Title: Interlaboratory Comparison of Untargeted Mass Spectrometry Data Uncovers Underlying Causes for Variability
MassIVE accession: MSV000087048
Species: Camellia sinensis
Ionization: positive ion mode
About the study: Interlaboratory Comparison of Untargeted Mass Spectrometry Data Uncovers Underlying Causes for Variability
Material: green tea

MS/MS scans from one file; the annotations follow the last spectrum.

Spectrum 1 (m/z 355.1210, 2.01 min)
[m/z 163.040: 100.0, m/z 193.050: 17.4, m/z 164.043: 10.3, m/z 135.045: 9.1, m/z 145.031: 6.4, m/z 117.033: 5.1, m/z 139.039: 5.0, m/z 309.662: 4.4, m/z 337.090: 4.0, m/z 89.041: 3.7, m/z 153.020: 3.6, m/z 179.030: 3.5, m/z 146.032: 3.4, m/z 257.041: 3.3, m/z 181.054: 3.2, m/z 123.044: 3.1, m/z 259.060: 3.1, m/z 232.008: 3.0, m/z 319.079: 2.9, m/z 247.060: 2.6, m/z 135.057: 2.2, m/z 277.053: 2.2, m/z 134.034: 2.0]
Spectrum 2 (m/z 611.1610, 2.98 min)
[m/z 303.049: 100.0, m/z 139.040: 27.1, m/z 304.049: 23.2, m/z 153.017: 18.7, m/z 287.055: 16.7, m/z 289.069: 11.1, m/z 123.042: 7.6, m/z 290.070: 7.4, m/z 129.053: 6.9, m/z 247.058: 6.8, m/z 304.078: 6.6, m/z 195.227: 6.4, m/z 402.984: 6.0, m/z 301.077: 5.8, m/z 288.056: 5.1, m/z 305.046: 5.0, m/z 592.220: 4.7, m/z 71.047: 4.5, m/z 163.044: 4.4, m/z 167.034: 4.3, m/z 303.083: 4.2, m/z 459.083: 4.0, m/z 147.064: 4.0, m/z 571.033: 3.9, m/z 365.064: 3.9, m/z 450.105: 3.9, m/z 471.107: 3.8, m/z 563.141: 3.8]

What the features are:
1 (355.1210): Ion C20H19O6+, likely [M+H]+ of C20H18O6; structure open. Class: Cinnamic acids and derivatives. Estimated probability 0.95.
Candidates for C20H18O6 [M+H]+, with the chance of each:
COc1cc(C=CC(=O)CC(=O)C=Cc2ccc(O)c(O)c2)ccc1O, p=0.40
O=C(C=Cc1ccc(O)c(O)c1)OCC(=O)OCC=Cc1ccccc1 (in silico), p=0.03
none of these, p=0.57
Peak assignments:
m/z 193.050 C10H9O4+
m/z 163.040 C9H7O3+
m/z 139.039 C7H7O3+
m/z 135.045 C8H7O2+
m/z 117.033 C8H5O+
2 (611.1610): Ion formula C27H31O16+; adduct and structure open. Class: Flavonoids. Estimated probability 1.00.
Peak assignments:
m/z 303.049 C15H11O7+
m/z 301.077 C9H17O11+
m/z 289.069 C15H13O6+
m/z 287.055 C15H11O6+
m/z 247.058 C13H11O5+
m/z 167.034 C8H7O4+
m/z 153.017 C7H5O4+
m/z 139.040 C7H7O3+
m/z 129.053 C6H9O3+
